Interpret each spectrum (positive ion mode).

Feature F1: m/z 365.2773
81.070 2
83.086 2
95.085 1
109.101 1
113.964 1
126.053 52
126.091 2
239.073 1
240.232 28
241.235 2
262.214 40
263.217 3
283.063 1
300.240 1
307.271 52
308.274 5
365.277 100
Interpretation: Lauramidopropyl betaine, CCCCCCCCCCCC(=O)NCCC[N+](C)(C)CC(=O)[O-] or a close isomer (C19H38N2O3, [M+Na]+). Class: Carboxylic acids and derivatives. (p = 0.93). RT 4.9 min.
Assigned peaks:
- 126.053: C4H9NNaO2+
- 240.232: C15H30NO+
- 262.214: C15H29NNaO+
- 307.271: C17H36N2NaO+ (C2H2O2 lost)
- 365.277: C19H38N2NaO3+ precursor
Chance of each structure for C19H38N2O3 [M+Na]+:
- 0.93 Lauramidopropyl betaine, CCCCCCCCCCCC(=O)NCCC[N+](C)(C)CC(=O)[O-]
- 0.07 something else

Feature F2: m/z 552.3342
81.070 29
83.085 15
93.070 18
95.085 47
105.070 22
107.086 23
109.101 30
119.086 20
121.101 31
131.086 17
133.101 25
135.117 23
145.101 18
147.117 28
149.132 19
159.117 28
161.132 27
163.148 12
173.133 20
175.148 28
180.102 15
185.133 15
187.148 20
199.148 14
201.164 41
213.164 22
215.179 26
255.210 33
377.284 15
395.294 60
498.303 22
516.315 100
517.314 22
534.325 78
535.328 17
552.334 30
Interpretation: Composition C30H50NO6S+; not identified further. Class: Steroids and steroid derivatives. (p = 0.94). RT 5.0 min.
Assigned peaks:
- 81.070: C6H9+
- 83.085: C6H11+
- 93.070: C7H9+
- 95.085: C7H11+
- 105.070: C8H9+
- 107.086: C8H11+
- 109.101: C8H13+
- 119.086: C9H11+
- 121.101: C9H13+
- 131.086: C10H11+
- 133.101: C10H13+
- 135.117: C10H15+
- 145.101: C11H13+
- 147.117: C11H15+
- 149.132: C11H17+
- 159.117: C12H15+
- 161.132: C12H17+
- 163.148: C12H19+
- 173.133: C13H17+
- 175.148: C13H19+
- 180.102: C10H14NO2+
- 185.133: C14H17+
- 187.148: C14H19+
- 199.148: C15H19+
- 201.164: C15H21+
- 213.164: C16H21+
- 215.179: C16H23+
- 255.210: C19H27+
- 377.284: C27H37O+
- 395.294: C27H39O2+
- 498.303: C30H44NO3S+ (3 H2O lost)
- 516.315: C30H46NO4S+ (2 H2O lost)
- 534.325: C30H48NO5S+ (H2O lost)
- 552.334: C30H50NO6S+ precursor

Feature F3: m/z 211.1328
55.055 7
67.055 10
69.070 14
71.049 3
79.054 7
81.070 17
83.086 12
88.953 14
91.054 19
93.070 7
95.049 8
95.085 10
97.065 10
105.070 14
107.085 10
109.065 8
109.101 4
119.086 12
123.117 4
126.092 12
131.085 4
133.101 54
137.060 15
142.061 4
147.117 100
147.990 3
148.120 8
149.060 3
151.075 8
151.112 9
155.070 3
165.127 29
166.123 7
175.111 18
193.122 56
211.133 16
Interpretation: Composition C12H19O3+; not identified further. (p = 1.00). RT 5.0 min.
Assigned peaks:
- 55.055: C4H7+
- 67.055: C5H7+
- 69.070: C5H9+
- 79.054: C6H7+
- 81.070: C6H9+
- 83.086: C6H11+
- 91.054: C7H7+
- 93.070: C7H9+
- 95.049: C6H7O+
- 95.085: C7H11+
- 97.065: C6H9O+
- 105.070: C8H9+
- 107.085: C8H11+
- 109.065: C7H9O+
- 119.086: C9H11+ (C3H8O3 lost)
- 133.101: C10H13+ (C2H6O3 lost)
- 137.060: C8H9O2+ (C4H10O lost)
- 147.117: C11H15+ (CH2O2 + H2O lost)
- 151.075: C9H11O2+ (C3H8O lost)
- 151.112: C10H15O+ (C2H4O2 lost)
- 165.127: C11H17O+ (CH2O2 lost)
- 175.111: C12H15O+ (2 H2O lost)
- 193.122: C12H17O2+ (H2O lost)
- 211.133: C12H19O3+ precursor

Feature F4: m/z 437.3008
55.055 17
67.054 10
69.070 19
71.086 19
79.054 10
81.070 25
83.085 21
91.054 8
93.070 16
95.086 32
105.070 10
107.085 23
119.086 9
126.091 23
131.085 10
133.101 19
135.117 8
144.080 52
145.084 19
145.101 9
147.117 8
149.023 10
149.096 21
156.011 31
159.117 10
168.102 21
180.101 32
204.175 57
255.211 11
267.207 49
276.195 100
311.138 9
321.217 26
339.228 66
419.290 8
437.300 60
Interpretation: Likely formula C24H40N2O5 ([M+H]+, ion C24H41N2O5+). (p = 0.77). RT 5.0 min.
Assigned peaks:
- 55.055: C4H7+
- 67.054: C5H7+
- 69.070: C5H9+
- 71.086: C5H11+
- 79.054: C6H7+
- 81.070: C6H9+
- 83.085: C6H11+
- 91.054: C7H7+
- 93.070: C7H9+
- 95.086: C7H11+
- 105.070: C8H9+
- 107.085: C8H11+
- 119.086: C9H11+
- 126.091: C7H12NO+
- 131.085: C10H11+
- 133.101: C10H13+
- 135.117: C10H15+
- 144.080: C10H10N+
- 145.101: C11H13+
- 147.117: C11H15+
- 149.023: C8H5O3+
- 149.096: C10H13O+
- 159.117: C12H15+
- 168.102: C9H14NO2+
- 180.101: C10H14NO2+
- 204.175: C14H22N+
- 255.211: C19H27+
- 267.207: C15H27N2O2+
- 276.195: C17H26NO2+
- 321.217: C18H29N2O3+
- 339.228: C18H31N2O4+ (C6H10O lost)
- 419.290: C24H39N2O4+ (H2O lost)
- 437.300: C24H41N2O5+ precursor

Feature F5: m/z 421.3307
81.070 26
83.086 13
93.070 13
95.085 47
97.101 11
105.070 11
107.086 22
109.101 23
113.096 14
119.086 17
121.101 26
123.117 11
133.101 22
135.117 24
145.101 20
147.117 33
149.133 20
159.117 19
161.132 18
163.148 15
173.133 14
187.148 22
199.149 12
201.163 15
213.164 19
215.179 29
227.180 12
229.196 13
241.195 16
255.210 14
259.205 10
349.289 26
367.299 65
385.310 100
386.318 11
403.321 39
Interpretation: Composition C26H45O4+; not identified further. (p = 1.00). RT 5.0 min.
Assigned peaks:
- 81.070: C6H9+
- 83.086: C6H11+
- 93.070: C7H9+
- 95.085: C7H11+
- 97.101: C7H13+
- 105.070: C8H9+
- 107.086: C8H11+
- 109.101: C8H13+
- 113.096: C7H13O+
- 119.086: C9H11+
- 121.101: C9H13+
- 123.117: C9H15+
- 133.101: C10H13+
- 135.117: C10H15+
- 145.101: C11H13+
- 147.117: C11H15+
- 149.133: C11H17+
- 159.117: C12H15+
- 161.132: C12H17+
- 163.148: C12H19+
- 173.133: C13H17+
- 187.148: C14H19+
- 199.149: C15H19+
- 201.163: C15H21+
- 213.164: C16H21+
- 215.179: C16H23+
- 227.180: C17H23+
- 229.196: C17H25+
- 259.205: C18H27O+
- 349.289: C26H37+ (H8O4 lost)
- 367.299: C26H39O+ (3 H2O lost)
- 385.310: C26H41O2+ (2 H2O lost)
- 386.318: C26H42O2+•
- 403.321: C26H43O3+ (H2O lost)

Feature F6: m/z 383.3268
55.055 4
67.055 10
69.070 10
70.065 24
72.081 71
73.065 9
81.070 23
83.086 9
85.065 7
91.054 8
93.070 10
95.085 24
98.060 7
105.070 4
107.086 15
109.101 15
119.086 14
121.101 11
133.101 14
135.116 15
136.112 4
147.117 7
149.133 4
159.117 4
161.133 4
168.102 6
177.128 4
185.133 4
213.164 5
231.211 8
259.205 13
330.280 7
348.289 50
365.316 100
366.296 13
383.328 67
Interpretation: Likely formula C22H42N2O3 ([M+H]+, ion C22H43N2O3+). (p = 0.96). RT 5.0 min.
Assigned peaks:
- 55.055: C4H7+
- 67.055: C5H7+
- 69.070: C5H9+
- 70.065: C4H8N+
- 72.081: C4H10N+
- 73.065: C4H9O+
- 81.070: C6H9+
- 83.086: C6H11+
- 85.065: C5H9O+
- 91.054: C7H7+
- 93.070: C7H9+
- 95.085: C7H11+
- 98.060: C5H8NO+
- 105.070: C8H9+
- 107.086: C8H11+
- 109.101: C8H13+
- 119.086: C9H11+
- 121.101: C9H13+
- 133.101: C10H13+
- 135.116: C10H15+
- 136.112: C9H14N+
- 147.117: C11H15+
- 149.133: C11H17+
- 159.117: C12H15+
- 161.133: C12H17+
- 168.102: C9H14NO2+
- 177.128: C12H17O+
- 185.133: C14H17+
- 330.280: C22H36NO+ (2 H2O + NH3 lost)
- 348.289: C22H38NO2+ (H2O + NH3 lost)
- 365.316: C22H41N2O2+ (H2O lost)
- 383.328: C22H43N2O3+ precursor

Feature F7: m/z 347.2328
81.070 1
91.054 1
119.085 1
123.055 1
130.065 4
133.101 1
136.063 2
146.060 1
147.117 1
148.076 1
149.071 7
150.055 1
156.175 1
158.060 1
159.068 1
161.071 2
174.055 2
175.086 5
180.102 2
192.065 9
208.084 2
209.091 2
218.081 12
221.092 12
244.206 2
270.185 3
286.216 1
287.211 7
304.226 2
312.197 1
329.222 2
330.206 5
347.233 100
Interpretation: Likely formula C20H30N2O3 ([M+H]+, ion C20H31N2O3+). (p = 0.89). RT 5.0 min.
Assigned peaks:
- 81.070: C6H9+
- 91.054: C7H7+
- 119.085: C9H11+
- 123.055: C6H7N2O+
- 130.065: C9H8N+
- 133.101: C10H13+
- 136.063: C7H8N2O+•
- 146.060: C9H8NO+
- 147.117: C11H15+
- 148.076: C9H10NO+
- 149.071: C8H9N2O+
- 150.055: C8H8NO2+
- 156.175: C10H22N+
- 158.060: C10H8NO+
- 159.068: C10H9NO+•
- 161.071: C9H9N2O+
- 174.055: C10H8NO2+
- 175.086: C10H11N2O+
- 180.102: C10H14NO2+
- 192.065: C10H10NO3+
- 208.084: C10H12N2O3+•
- 209.091: C10H13N2O3+
- 218.081: C12H12NO3+
- 221.092: C11H13N2O3+
- 244.206: C17H26N+
- 270.185: C18H24NO+ (C2H7NO2 lost)
- 286.216: C19H28NO+ (CH3NO2 lost)
- 287.211: C18H27N2O+ (C2H4O2 lost)
- 304.226: C19H30NO2+ (HNCO lost)
- 312.197: C20H26NO2+ (H2O + NH3 lost)
- 329.222: C20H29N2O2+ (H2O lost)
- 330.206: C20H28NO3+ (NH3 lost)
- 347.233: C20H31N2O3+ precursor

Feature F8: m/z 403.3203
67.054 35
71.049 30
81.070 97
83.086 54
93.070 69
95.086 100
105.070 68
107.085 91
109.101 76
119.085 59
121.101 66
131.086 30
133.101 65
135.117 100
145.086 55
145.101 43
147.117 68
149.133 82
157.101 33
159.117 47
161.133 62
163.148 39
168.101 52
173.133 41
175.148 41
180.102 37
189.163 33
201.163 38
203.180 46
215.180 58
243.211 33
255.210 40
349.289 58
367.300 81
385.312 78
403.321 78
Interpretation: Composition C26H43O3+; not identified further. (p = 0.99). RT 5.0 min.
Assigned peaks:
- 67.054: C5H7+
- 71.049: C4H7O+
- 81.070: C6H9+
- 83.086: C6H11+
- 93.070: C7H9+
- 95.086: C7H11+
- 105.070: C8H9+
- 107.085: C8H11+
- 109.101: C8H13+
- 119.085: C9H11+
- 121.101: C9H13+
- 131.086: C10H11+
- 133.101: C10H13+
- 135.117: C10H15+
- 145.086: C7H13O3+
- 145.101: C11H13+
- 147.117: C11H15+
- 149.133: C11H17+
- 157.101: C12H13+
- 159.117: C12H15+
- 161.133: C12H17+
- 163.148: C12H19+
- 173.133: C13H17+
- 175.148: C13H19+
- 189.163: C14H21+
- 201.163: C15H21+
- 203.180: C15H23+
- 215.180: C16H23+
- 243.211: C18H27+
- 255.210: C19H27+
- 349.289: C26H37+ (3 H2O lost)
- 367.300: C26H39O+ (2 H2O lost)
- 403.321: C26H43O3+ precursor

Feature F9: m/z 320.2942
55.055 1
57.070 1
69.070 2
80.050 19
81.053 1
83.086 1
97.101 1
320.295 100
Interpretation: Likely formula C21H38NO ([M]+, ion C21H38NO+). (p = 0.85). RT 5.0 min.
Assigned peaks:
- 55.055: C4H7+
- 69.070: C5H9+
- 80.050: C5H6N+
- 83.086: C6H11+
- 320.295: C21H38NO+ precursor
Chance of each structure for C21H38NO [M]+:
- 0.16 16-pyridin-1-ium-1-ylhexadecan-1-ol, OCCCCCCCCCCCCCCCC[n+]1ccccc1
- 0.84 something else

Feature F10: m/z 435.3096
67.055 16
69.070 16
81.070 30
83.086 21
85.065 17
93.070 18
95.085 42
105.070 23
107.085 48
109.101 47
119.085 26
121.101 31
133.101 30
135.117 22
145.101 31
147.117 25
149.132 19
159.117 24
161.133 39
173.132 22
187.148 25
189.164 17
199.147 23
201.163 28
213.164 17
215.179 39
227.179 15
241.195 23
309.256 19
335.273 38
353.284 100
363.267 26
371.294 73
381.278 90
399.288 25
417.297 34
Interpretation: Composition C26H43O5+; not identified further. (p = 0.98). RT 5.1 min.
Assigned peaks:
- 67.055: C5H7+
- 69.070: C5H9+
- 81.070: C6H9+
- 83.086: C6H11+
- 85.065: C5H9O+
- 93.070: C7H9+
- 95.085: C7H11+
- 105.070: C8H9+
- 107.085: C8H11+
- 109.101: C8H13+
- 119.085: C9H11+
- 121.101: C9H13+
- 133.101: C10H13+
- 135.117: C10H15+
- 145.101: C11H13+
- 147.117: C11H15+
- 149.132: C11H17+
- 159.117: C12H15+
- 161.133: C12H17+
- 173.132: C13H17+
- 187.148: C14H19+
- 189.164: C14H21+
- 199.147: C15H19+
- 201.163: C15H21+
- 213.164: C16H21+
- 215.179: C16H23+
- 227.179: C17H23+
- 241.195: C18H25+
- 309.256: C23H33+
- 335.273: C25H35+
- 353.284: C25H37O+ (CH6O4 lost)
- 363.267: C26H35O+ (H8O4 lost)
- 371.294: C25H39O2+ (CH2O2 + H2O lost)
- 381.278: C26H37O2+ (3 H2O lost)
- 399.288: C26H39O3+ (2 H2O lost)

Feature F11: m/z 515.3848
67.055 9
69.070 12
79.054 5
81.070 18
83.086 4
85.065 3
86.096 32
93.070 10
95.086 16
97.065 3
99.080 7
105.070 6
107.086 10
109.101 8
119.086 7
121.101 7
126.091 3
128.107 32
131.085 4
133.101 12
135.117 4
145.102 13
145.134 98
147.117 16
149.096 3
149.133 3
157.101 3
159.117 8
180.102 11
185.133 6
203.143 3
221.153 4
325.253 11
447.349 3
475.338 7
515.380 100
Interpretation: Not annotated. RT 5.1 min.

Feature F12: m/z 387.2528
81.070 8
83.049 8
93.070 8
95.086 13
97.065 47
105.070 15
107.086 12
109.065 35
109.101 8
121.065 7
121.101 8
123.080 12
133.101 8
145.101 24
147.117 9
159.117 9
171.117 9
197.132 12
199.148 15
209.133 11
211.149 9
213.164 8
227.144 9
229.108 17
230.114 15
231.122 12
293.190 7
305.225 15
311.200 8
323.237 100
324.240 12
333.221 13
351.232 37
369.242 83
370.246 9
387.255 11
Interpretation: Composition C24H35O4+; not identified further. Class: Steroids and steroid derivatives. (p = 1.00). RT 5.1 min.
Assigned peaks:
- 81.070: C6H9+
- 83.049: C5H7O+
- 93.070: C7H9+
- 95.086: C7H11+
- 97.065: C6H9O+
- 105.070: C8H9+
- 107.086: C8H11+
- 109.065: C7H9O+
- 109.101: C8H13+
- 121.065: C8H9O+
- 121.101: C9H13+
- 123.080: C8H11O+
- 133.101: C10H13+
- 145.101: C11H13+
- 147.117: C11H15+
- 159.117: C12H15+
- 171.117: C13H15+
- 197.132: C15H17+
- 199.148: C15H19+
- 209.133: C16H17+
- 211.149: C16H19+
- 213.164: C16H21+
- 227.144: C16H19O+
- 293.190: C21H25O+ (C3H10O3 lost)
- 311.200: C21H27O2+ (C3H8O2 lost)
- 323.237: C23H31O+ (CH2O2 + H2O lost)
- 333.221: C24H29O+ (3 H2O lost)
- 351.232: C24H31O2+ (2 H2O lost)
- 369.242: C24H33O3+ (H2O lost)
- 387.255: C24H35O4+ precursor

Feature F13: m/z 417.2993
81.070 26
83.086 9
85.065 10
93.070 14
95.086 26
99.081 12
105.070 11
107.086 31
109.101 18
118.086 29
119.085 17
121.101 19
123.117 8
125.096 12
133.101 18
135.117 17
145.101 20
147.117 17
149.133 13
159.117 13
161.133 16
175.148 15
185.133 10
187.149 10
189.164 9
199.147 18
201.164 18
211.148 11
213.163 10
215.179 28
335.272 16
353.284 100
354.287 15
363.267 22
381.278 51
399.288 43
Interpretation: Composition C26H41O4+; not identified further. Class: Steroids and steroid derivatives. (p = 1.00) May be an in-source fragment of F10. RT 5.1 min.
Assigned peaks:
- 81.070: C6H9+
- 83.086: C6H11+
- 85.065: C5H9O+
- 93.070: C7H9+
- 95.086: C7H11+
- 99.081: C6H11O+
- 105.070: C8H9+
- 107.086: C8H11+
- 109.101: C8H13+
- 119.085: C9H11+
- 121.101: C9H13+
- 123.117: C9H15+
- 125.096: C8H13O+
- 133.101: C10H13+
- 135.117: C10H15+
- 145.101: C11H13+
- 147.117: C11H15+
- 149.133: C11H17+
- 159.117: C12H15+
- 161.133: C12H17+
- 175.148: C13H19+
- 185.133: C14H17+
- 187.149: C14H19+
- 189.164: C14H21+
- 199.147: C15H19+
- 201.164: C15H21+
- 211.148: C16H19+
- 213.163: C16H21+
- 215.179: C16H23+
- 335.272: C25H35+ (CH6O4 lost)
- 353.284: C25H37O+ (CH2O2 + H2O lost)
- 363.267: C26H35O+ (3 H2O lost)
- 381.278: C26H37O2+ (2 H2O lost)
- 399.288: C26H39O3+ (H2O lost)

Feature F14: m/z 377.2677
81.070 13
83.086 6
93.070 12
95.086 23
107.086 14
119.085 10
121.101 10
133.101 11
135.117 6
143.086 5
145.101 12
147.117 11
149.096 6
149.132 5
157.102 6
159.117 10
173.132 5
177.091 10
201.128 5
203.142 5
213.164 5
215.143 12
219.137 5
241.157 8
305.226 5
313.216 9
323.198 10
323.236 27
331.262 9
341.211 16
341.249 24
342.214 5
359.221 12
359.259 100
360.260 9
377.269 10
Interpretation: Composition C23H37O4+; not identified further. (p = 1.00). RT 5.1 min.
Assigned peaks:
- 81.070: C6H9+
- 83.086: C6H11+
- 93.070: C7H9+
- 95.086: C7H11+
- 107.086: C8H11+
- 119.085: C9H11+
- 121.101: C9H13+
- 133.101: C10H13+
- 135.117: C10H15+
- 143.086: C11H11+
- 145.101: C11H13+
- 147.117: C11H15+
- 149.096: C10H13O+
- 149.132: C11H17+
- 157.102: C12H13+
- 159.117: C12H15+
- 173.132: C13H17+
- 177.091: C11H13O2+
- 201.128: C14H17O+
- 203.142: C14H19O+
- 213.164: C16H21+
- 215.143: C15H19O+
- 219.137: C14H19O2+
- 305.226: C23H29+ (H8O4 lost)
- 313.216: C21H29O2+ (C2H8O2 lost)
- 323.236: C23H31O+ (3 H2O lost)
- 331.262: C22H35O2+ (CH2O2 lost)
- 341.249: C23H33O2+ (2 H2O lost)
- 359.259: C23H35O3+ (H2O lost)
- 377.269: C23H37O4+ precursor

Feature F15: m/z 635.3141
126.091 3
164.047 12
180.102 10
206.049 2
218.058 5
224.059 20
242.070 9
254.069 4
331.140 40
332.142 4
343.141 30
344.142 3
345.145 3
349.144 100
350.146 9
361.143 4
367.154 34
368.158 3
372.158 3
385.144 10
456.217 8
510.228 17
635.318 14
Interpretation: No annotation. RT 5.1 min.

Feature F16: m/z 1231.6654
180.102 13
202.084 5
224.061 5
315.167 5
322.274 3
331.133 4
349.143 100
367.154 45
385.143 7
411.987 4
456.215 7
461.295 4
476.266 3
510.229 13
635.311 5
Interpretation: Unassigned. RT 5.2 min.

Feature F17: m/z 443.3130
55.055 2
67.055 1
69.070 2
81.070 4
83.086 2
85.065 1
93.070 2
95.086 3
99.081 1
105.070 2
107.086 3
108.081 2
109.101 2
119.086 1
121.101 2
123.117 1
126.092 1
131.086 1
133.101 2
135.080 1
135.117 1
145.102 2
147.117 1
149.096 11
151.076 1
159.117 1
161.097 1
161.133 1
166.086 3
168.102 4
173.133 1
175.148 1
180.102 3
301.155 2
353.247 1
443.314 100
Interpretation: Composition C26H44NaO4+; not identified further. This ion alone may not settle the call. (p = 0.95). RT 5.2 min.
Assigned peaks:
- 55.055: C4H7+
- 67.055: C5H7+
- 69.070: C5H9+
- 81.070: C6H9+
- 83.086: C6H11+
- 85.065: C5H9O+
- 93.070: C7H9+
- 95.086: C7H11+
- 99.081: C6H11O+
- 105.070: C8H9+
- 107.086: C8H11+
- 109.101: C8H13+
- 119.086: C9H11+
- 121.101: C9H13+
- 123.117: C9H15+
- 131.086: C10H11+
- 133.101: C10H13+
- 135.080: C9H11O+
- 135.117: C10H15+
- 145.102: C11H13+
- 147.117: C11H15+
- 149.096: C10H13O+
- 151.076: C9H11O2+
- 159.117: C12H15+
- 161.097: C11H13O+
- 161.133: C12H17+
- 173.133: C13H17+
- 175.148: C13H19+
- 443.314: C26H44NaO4+ precursor

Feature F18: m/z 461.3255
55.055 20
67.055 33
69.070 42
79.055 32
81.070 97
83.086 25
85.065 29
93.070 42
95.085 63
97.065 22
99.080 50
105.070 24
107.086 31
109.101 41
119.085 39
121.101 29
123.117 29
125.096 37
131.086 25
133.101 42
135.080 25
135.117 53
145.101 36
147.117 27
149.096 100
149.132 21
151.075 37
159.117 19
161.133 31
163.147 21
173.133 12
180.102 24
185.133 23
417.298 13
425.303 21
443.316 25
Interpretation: Composition C28H45O5+; not identified further. (p = 0.99). RT 5.2 min.
Assigned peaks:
- 55.055: C4H7+
- 67.055: C5H7+
- 69.070: C5H9+
- 79.055: C6H7+
- 81.070: C6H9+
- 83.086: C6H11+
- 85.065: C5H9O+
- 93.070: C7H9+
- 95.085: C7H11+
- 97.065: C6H9O+
- 99.080: C6H11O+
- 105.070: C8H9+
- 107.086: C8H11+
- 109.101: C8H13+
- 119.085: C9H11+
- 121.101: C9H13+
- 123.117: C9H15+
- 125.096: C8H13O+
- 131.086: C10H11+
- 133.101: C10H13+
- 135.080: C9H11O+
- 135.117: C10H15+
- 145.101: C11H13+
- 147.117: C11H15+
- 149.096: C10H13O+
- 149.132: C11H17+
- 151.075: C9H11O2+
- 159.117: C12H15+
- 161.133: C12H17+
- 163.147: C12H19+
- 173.133: C13H17+
- 185.133: C14H17+
- 443.316: C28H43O4+ (H2O lost)

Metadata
Organism or sample type: Homo sapiens
Acquired on: Q Exactive
Sample metadata: method: C18 RP UHPLC positive, Q Exactive; treatment: stored dry (no buffer); material: stool
Project: Neurogerm Core buffer-stored samples.
Tags: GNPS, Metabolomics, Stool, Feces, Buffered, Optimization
